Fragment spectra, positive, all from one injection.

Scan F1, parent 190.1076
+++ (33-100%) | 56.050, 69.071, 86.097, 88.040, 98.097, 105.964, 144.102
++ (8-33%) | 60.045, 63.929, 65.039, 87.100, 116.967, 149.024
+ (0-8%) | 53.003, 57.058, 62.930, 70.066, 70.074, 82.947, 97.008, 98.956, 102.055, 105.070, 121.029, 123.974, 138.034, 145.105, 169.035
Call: Composition C8H16NO4+; not identified further. Class: Carboxylic acids and derivatives. Retention time: 107 s.
Annotated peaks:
- 53.003 C3HO+
- 56.050 C3H6N+
- 60.045 C2H6NO+
- 65.039 C5H5+
- 69.071 C5H9+
- 86.097 C5H12N+
- 88.040 C3H6NO2+
- 98.097 C6H12N+
- 144.102 C7H14NO2+

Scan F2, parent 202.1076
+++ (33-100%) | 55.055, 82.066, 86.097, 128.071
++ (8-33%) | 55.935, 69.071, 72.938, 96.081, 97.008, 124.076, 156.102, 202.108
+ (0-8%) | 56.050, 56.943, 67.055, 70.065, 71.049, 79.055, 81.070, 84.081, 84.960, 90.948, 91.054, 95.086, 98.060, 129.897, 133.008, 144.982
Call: Composition C9H16NO4+; not identified further. Class: Carboxylic acids and derivatives. Retention time: 105 s.
Annotated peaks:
- 55.055 C4H7+
- 67.055 C5H7+
- 69.071 C5H9+
- 70.065 C4H8N+
- 79.055 C6H7+
- 81.070 C6H9+
- 82.066 C5H8N+
- 84.081 C5H10N+
- 86.097 C5H12N+
- 91.054 C7H7+
- 96.081 C6H10N+
- 124.076 C7H10NO+
- 128.071 C6H10NO2+
- 156.102 C8H14NO2+
- 202.108 C9H16NO4+ (precursor)

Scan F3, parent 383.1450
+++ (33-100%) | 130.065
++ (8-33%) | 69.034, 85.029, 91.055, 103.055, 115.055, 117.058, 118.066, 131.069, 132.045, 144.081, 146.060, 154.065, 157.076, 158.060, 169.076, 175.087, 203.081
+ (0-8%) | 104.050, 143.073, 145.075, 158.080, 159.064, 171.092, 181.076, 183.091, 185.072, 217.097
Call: Likely formula C17H22N2O8 ([M+H]+, ion C17H23N2O8+). Retention time: 107 s.
Structure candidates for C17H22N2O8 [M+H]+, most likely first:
- 0.07 NC(C(=O)O)C(O)c1cn(C2OC(CO)C(O)C(O)C2O)c2ccccc12 (in silico)
- 0.04 O=C(O)C(Cc1c[nH]c2ccccc12)NC(=O)C(O)C(O)C(O)C(O)CO
- 0.03 NC(Cc1c(C2(O)OC(CO)C(O)C(O)C2O)[nH]c2ccccc12)C(=O)O
- 0.86 not listed
Annotated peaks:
- 69.034 C4H5O+
- 85.029 C4H5O2+
- 91.055 C7H7+
- 103.055 C8H7+
- 104.050 C7H6N+
- 115.055 C9H7+
- 117.058 C8H7N+•
- 118.066 C8H8N+
- 130.065 C9H8N+
- 132.045 C8H6NO+
- 144.081 C10H10N+
- 146.060 C9H8NO+
- 154.065 C11H8N+
- 157.076 C10H9N2+
- 158.060 C10H8NO+
- 169.076 C11H9N2+
- 171.092 C11H11N2+
- 175.087 C10H11N2O+
- 181.076 C12H9N2+
- 183.091 C12H11N2+
- 185.072 C11H9N2O+
- 203.081 C11H11N2O2+
- 217.097 C12H13N2O2+

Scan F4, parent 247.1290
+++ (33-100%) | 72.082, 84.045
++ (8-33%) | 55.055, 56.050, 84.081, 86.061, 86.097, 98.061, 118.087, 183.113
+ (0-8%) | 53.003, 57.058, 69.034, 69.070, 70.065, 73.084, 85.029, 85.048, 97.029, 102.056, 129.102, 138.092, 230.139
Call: Likely formula C10H18N2O5 ([M+H]+, ion C10H19N2O5+). Retention time: 93 s.
Structure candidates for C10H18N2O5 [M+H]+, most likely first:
- 0.29 gamma-glutamylvaline, CC(C)C(NC(=O)CCC(N)C(=O)O)C(=O)O
- 0.11 H-glu-val-oh, CC(C)C(NC(=O)C(N)CCC(=O)O)C(=O)O
- 0.60 not listed
Annotated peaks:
- 53.003 C3HO+
- 55.055 C4H7+
- 56.050 C3H6N+
- 69.034 C4H5O+
- 69.070 C5H9+
- 70.065 C4H8N+
- 72.082 C4H10N+
- 84.045 C4H6NO+
- 84.081 C5H10N+
- 86.061 C4H8NO+
- 86.097 C5H12N+
- 97.029 C5H5O2+
- 98.061 C5H8NO+
- 102.056 C4H8NO2+
- 118.087 C5H12NO2+
- 129.102 C6H13N2O+
- 138.092 C8H12NO+
- 183.113 C9H15N2O2+

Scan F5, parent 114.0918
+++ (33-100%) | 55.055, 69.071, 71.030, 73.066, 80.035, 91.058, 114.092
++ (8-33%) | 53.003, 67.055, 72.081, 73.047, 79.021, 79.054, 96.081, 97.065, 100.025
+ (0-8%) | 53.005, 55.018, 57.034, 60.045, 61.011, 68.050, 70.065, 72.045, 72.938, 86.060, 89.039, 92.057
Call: Composition C6H12NO+; not identified further. Retention time: 125 s.
Annotated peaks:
- 53.003 C3HO+
- 55.018 C3H3O+
- 55.055 C4H7+
- 60.045 C2H6NO+
- 67.055 C5H7+
- 68.050 C4H6N+
- 69.071 C5H9+
- 70.065 C4H8N+
- 72.081 C4H10N+
- 73.066 C4H9O+
- 79.054 C6H7+
- 86.060 C4H8NO+
- 96.081 C6H10N+
- 97.065 C6H9O+
- 114.092 C6H12NO+ (precursor)

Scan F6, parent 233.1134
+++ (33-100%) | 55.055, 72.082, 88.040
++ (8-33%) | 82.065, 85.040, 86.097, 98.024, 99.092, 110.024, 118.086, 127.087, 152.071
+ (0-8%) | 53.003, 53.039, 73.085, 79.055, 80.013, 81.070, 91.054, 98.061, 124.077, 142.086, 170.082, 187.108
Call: Likely formula C9H16N2O5 ([M+H]+, ion C9H17N2O5+). Class: Carboxylic acids and derivatives. Retention time: 93 s.
Structure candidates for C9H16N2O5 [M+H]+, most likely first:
- 0.14 Aspartyl-Valine, CC(C)C(NC(=O)C(N)CC(=O)O)C(=O)O
- 0.86 not listed
Annotated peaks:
- 55.055 C4H7+
- 72.082 C4H10N+
- 82.065 C5H8N+
- 85.040 C3H5N2O+
- 86.097 C5H12N+
- 88.040 C3H6NO2+
- 98.024 C4H4NO2+
- 99.092 C5H11N2+
- 110.024 C5H4NO2+
- 118.086 C5H12NO2+
- 127.087 C6H11N2O+
- 142.086 C7H12NO2+
- 152.071 C8H10NO2+

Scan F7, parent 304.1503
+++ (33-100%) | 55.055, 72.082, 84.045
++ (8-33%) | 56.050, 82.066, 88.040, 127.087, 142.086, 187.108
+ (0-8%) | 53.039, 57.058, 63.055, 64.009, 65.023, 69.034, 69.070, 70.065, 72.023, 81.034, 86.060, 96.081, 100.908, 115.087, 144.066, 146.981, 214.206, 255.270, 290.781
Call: Likely formula C12H21N3O6 ([M+H]+, ion C12H22N3O6+). Retention time: 101 s.
Annotated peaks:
- 53.039 C4H5+
- 55.055 C4H7+
- 56.050 C3H6N+
- 65.023 CH5O3+
- 69.034 C4H5O+
- 69.070 C5H9+
- 70.065 C4H8N+
- 72.082 C4H10N+
- 81.034 C5H5O+
- 82.066 C5H8N+
- 84.045 C4H6NO+
- 86.060 C4H8NO+
- 88.040 C3H6NO2+
- 96.081 C6H10N+
- 115.087 C5H11N2O+
- 127.087 C6H11N2O+
- 142.086 C7H12NO2+
- 144.066 C6H10NO3+
- 187.108 C8H15N2O3+

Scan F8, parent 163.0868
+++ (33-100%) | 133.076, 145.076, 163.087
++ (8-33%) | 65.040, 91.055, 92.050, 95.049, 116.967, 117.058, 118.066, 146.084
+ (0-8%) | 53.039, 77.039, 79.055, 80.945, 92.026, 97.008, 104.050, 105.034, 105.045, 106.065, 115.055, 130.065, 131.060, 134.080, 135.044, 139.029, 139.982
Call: Likely formula C9H10N2O ([M+H]+, ion C9H11N2O+). Retention time: 116 s.
Annotated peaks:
- 53.039 C4H5+
- 65.040 C5H5+
- 79.055 C6H7+
- 91.055 C7H7+
- 92.050 C6H6N+
- 95.049 C6H7O+
- 104.050 C7H6N+
- 106.065 C7H8N+
- 117.058 C8H7N+•
- 118.066 C8H8N+
- 133.076 C8H9N2+
- 145.076 C9H9N2+
- 146.084 C9H10N2+•
- 163.087 C9H11N2O+ (precursor)

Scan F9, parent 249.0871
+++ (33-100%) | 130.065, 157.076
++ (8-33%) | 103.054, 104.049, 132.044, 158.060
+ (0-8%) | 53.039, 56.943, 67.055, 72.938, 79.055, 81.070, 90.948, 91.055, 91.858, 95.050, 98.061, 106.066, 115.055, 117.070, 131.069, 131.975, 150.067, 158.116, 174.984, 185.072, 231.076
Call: Likely formula C12H12N2O4 ([M+H]+, ion C12H13N2O4+). Retention time: 128 s.
Annotated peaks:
- 79.055 C6H7+
- 91.055 C7H7+
- 103.054 C8H7+
- 104.049 C7H6N+
- 130.065 C9H8N+
- 132.044 C8H6NO+
- 157.076 C10H9N2+
- 158.060 C10H8NO+
- 185.072 C11H9N2O+

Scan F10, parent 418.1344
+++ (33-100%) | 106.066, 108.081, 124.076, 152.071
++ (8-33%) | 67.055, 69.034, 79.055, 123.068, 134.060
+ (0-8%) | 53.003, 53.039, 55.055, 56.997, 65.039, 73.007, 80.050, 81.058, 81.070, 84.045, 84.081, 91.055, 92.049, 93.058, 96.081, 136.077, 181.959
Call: The ion is best explained as C17H24NO11+. Retention time: 117 s.
Annotated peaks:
- 53.003 C3HO+
- 53.039 C4H5+
- 55.055 C4H7+
- 65.039 C5H5+
- 67.055 C5H7+
- 69.034 C4H5O+
- 79.055 C6H7+
- 81.070 C6H9+
- 91.055 C7H7+
- 152.071 C8H10NO2+

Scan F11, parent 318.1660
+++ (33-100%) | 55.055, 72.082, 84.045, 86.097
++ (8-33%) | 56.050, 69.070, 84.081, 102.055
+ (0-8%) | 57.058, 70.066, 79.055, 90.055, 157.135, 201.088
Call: Likely formula C13H23N3O6 ([M+H]+, ion C13H24N3O6+). Retention time: 109 s.
Annotated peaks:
- 55.055 C4H7+
- 56.050 C3H6N+
- 69.070 C5H9+
- 70.066 C4H8N+
- 72.082 C4H10N+
- 79.055 C6H7+
- 84.045 C4H6NO+
- 84.081 C5H10N+
- 86.097 C5H12N+
- 90.055 C3H8NO2+
- 102.055 C4H8NO2+
- 157.135 C8H17N2O+
- 201.088 C8H13N2O4+

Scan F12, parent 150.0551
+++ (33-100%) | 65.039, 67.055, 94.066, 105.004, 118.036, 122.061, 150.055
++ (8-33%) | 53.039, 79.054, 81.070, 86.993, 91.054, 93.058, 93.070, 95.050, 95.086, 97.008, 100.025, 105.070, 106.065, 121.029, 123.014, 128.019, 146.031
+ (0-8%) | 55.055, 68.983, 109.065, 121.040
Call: Composition C8H8NO2+; not identified further. Retention time: 112 s.
Annotated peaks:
- 53.039 C4H5+
- 65.039 C5H5+
- 67.055 C5H7+
- 79.054 C6H7+
- 91.054 C7H7+
- 94.066 C6H8N+
- 95.050 C6H7O+
- 106.065 C7H8N+
- 121.029 C7H5O2+
- 122.061 C7H8NO+
- 150.055 C8H8NO2+ (precursor)

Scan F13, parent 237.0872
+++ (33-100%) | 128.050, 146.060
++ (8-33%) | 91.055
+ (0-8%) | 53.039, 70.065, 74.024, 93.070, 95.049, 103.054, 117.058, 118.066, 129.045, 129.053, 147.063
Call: Likely formula C11H12N2O4 ([M+H]+, ion C11H13N2O4+). Retention time: 102 s.
Structure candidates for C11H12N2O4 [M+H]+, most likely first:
- 0.35 3-(3-hydroxy-2-oxo-2,3-dihydro-1H-indol-3-yl)-alanine, NC(CC1(O)C(=O)Nc2ccccc21)C(=O)O
- 0.09 O=C(O)C1CC2c3ccccc3N(O)C2(O)N1
- 0.05 O=C(O)C1CC2(O)c3cccc(O)c3NC2N1
- 0.05 2-amino-3-[(3S)-3-hydroperoxyindol-3-yl]propanoic acid, NC(CC1(OO)C=Nc2ccccc21)C(=O)O
- 0.05 2-amino-3-(1-hydroxy-2-oxo-3H-indol-3-yl)propanoic acid, NC(CC1C(=O)N(O)c2ccccc21)C(=O)O
- 0.41 not listed
Annotated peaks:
- 74.024 C2H4NO2+
- 91.055 C7H7+
- 118.066 C8H8N+
- 128.050 C9H6N+
- 146.060 C9H8NO+

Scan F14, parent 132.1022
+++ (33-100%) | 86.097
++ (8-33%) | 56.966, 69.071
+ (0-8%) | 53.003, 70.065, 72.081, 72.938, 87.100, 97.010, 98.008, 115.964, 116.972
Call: Composition C6H14NO2+; not identified further. Class: Carboxylic acids and derivatives. Possibly formed in the source. Retention time: 120 s.
Annotated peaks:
- 53.003 C3HO+
- 69.071 C5H9+
- 72.081 C4H10N+
- 86.097 C5H12N+

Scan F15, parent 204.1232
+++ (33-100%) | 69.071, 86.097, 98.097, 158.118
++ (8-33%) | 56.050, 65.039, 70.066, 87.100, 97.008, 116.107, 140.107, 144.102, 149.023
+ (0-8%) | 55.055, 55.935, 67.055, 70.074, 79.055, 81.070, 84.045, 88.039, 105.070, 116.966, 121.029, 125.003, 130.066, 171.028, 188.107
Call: Composition C9H18NO4+; not identified further. Class: Carboxylic acids and derivatives. Retention time: 104 s.
Annotated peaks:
- 56.050 C3H6N+
- 65.039 C5H5+
- 69.071 C5H9+
- 70.066 C4H8N+
- 86.097 C5H12N+
- 98.097 C6H12N+
- 116.107 C6H14NO+
- 140.107 C8H14NO+
- 144.102 C7H14NO2+
- 158.118 C8H16NO2+

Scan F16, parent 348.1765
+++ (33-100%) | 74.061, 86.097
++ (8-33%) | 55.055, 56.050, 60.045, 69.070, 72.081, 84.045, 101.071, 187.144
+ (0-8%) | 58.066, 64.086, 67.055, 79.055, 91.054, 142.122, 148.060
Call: Likely formula C14H25N3O7 ([M+H]+, ion C14H26N3O7+). Class: Polypeptides. Retention time: 128 s.
Annotated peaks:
- 55.055 C4H7+
- 56.050 C3H6N+
- 58.066 C3H8N+
- 60.045 C2H6NO+
- 67.055 C5H7+
- 69.070 C5H9+
- 72.081 C4H10N+
- 74.061 C3H8NO+
- 79.055 C6H7+
- 84.045 C4H6NO+
- 86.097 C5H12N+
- 91.054 C7H7+
- 101.071 C4H9N2O+
- 142.122 C8H16NO+
- 148.060 C5H10NO4+
- 187.144 C9H19N2O2+

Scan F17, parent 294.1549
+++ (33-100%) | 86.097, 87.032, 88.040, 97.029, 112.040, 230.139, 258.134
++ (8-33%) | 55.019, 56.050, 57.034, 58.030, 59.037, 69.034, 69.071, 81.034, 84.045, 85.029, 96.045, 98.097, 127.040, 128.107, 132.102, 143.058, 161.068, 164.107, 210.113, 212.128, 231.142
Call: Likely formula C12H23NO7 ([M+H]+, ion C12H24NO7+). Retention time: 107 s.
Structure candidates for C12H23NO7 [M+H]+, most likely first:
- 0.15 CC(C)CC(NC(C=O)C(O)C(O)C(O)CO)C(=O)O
- 0.05 CCC(C)C(NC(C=O)C(O)C(O)C(O)CO)C(=O)O (in silico)
- 0.80 not listed
Annotated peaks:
- 55.019 C3H3O+
- 56.050 C3H6N+
- 57.034 C3H5O+
- 58.030 C2H4NO+
- 69.034 C4H5O+
- 69.071 C5H9+
- 81.034 C5H5O+
- 84.045 C4H6NO+
- 85.029 C4H5O2+
- 86.097 C5H12N+
- 88.040 C3H6NO2+
- 96.045 C5H6NO+
- 97.029 C5H5O2+
- 98.097 C6H12N+
- 112.040 C5H6NO2+
- 127.040 C6H7O3+
- 128.107 C7H14NO+
- 132.102 C6H14NO2+
- 164.107 C10H14NO+
- 210.113 C11H16NO3+
- 212.128 C11H18NO3+
- 230.139 C11H20NO4+
- 258.134 C12H20NO5+

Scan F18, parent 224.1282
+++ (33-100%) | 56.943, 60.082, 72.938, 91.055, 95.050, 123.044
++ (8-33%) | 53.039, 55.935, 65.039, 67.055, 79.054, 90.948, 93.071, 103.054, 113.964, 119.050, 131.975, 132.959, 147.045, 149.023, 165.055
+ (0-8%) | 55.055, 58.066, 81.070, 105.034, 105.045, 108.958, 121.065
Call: Composition C12H18NO3+; not identified further. Retention time: 102 s.
Annotated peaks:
- 53.039 C4H5+
- 60.082 C3H10N+
- 65.039 C5H5+
- 67.055 C5H7+
- 79.054 C6H7+
- 81.070 C6H9+
- 91.055 C7H7+
- 93.071 C7H9+
- 95.050 C6H7O+
- 103.054 C8H7+
- 119.050 C8H7O+
- 121.065 C8H9O+
- 123.044 C7H7O2+
- 147.045 C9H7O2+
- 165.055 C9H9O3+

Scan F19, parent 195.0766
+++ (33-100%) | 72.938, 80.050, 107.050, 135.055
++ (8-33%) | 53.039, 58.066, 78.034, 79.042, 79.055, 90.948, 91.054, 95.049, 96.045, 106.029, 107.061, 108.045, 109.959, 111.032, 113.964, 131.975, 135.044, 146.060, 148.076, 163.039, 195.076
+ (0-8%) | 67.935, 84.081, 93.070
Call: Likely formula C9H10N2O3 ([M+H]+, ion C9H11N2O3+). Retention time: 109 s.
Structure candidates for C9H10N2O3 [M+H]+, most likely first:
- 0.23 3-(pyridine-3-carbonylamino)propanoic acid, O=C(O)CCNC(=O)c1cccnc1 (in silico)
- 0.77 not listed
Annotated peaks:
- 53.039 C4H5+
- 58.066 C3H8N+
- 78.034 C5H4N+
- 79.042 C5H5N+•
- 79.055 C6H7+
- 80.050 C5H6N+
- 91.054 C7H7+
- 93.070 C7H9+
- 95.049 C6H7O+
- 96.045 C5H6NO+
- 106.029 C6H4NO+
- 107.050 C7H7O+
- 107.061 C6H7N2+
- 108.045 C6H6NO+
- 111.032 C5H5NO2+•
- 135.044 C8H7O2+
- 135.055 C7H7N2O+
- 195.076 C9H11N2O3+ (precursor)

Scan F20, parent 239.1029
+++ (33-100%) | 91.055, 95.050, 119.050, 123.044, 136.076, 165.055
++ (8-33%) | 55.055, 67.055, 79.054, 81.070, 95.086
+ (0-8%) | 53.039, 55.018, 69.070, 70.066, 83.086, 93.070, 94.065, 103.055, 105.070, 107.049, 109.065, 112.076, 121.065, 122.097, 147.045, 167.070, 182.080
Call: [M+H]+ of C11H14N2O4. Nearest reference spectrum Gly-Tyr, C(Cc1ccc(O)cc1)(NC(=O)CN)C(=O)O; the fit is partial, so an isomer is as likely. Compound class: Carboxylic acids and derivatives. Retention time: 121 s.
Annotated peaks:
- 91.055 C7H7+
- 95.050 C6H7O+
- 103.055 C8H7+
- 107.049 C7H7O+
- 109.065 C7H9O+
- 119.050 C8H7O+
- 121.065 C8H9O+
- 123.044 C7H7O2+
- 136.076 C8H10NO+
- 147.045 C9H7O2+
- 165.055 C9H9O3+

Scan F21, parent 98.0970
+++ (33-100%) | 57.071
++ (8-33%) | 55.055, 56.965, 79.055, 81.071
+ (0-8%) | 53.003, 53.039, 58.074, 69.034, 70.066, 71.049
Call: Composition C6H12N+; not identified further. Retention time: 130 s.
Annotated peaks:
- 55.055 C4H7+
- 57.071 C4H9+
- 70.066 C4H8N+
- 81.071 C6H9+

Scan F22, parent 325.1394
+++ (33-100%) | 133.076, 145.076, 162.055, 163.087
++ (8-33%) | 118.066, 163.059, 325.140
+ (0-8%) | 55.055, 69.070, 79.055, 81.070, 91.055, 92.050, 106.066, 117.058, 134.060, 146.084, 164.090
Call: Likely formula C15H20N2O6 ([M+H]+, ion C15H21N2O6+). Class: Organooxygen compounds. Retention time: 105 s.
Structure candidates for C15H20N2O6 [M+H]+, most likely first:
- 0.14 Cc1ccc2nc(COC3OC(CO)C(O)C(O)C3O)[nH]c2c1 (in silico)
- 0.86 not listed
Annotated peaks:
- 79.055 C6H7+
- 91.055 C7H7+
- 92.050 C6H6N+
- 118.066 C8H8N+
- 133.076 C8H9N2+
- 134.060 C8H8NO+
- 145.076 C9H9N2+
- 162.055 C9H8NO2+
- 163.087 C9H11N2O+
- 325.140 C15H21N2O6+ (precursor)

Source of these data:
MS platform: Thermo-Fisher Q-Orbitrap MS/MS
Preparation in this study: UHPLC-Q-Exactive Orbitrap MS/MS of Chinese medicine extracts.
Dataset: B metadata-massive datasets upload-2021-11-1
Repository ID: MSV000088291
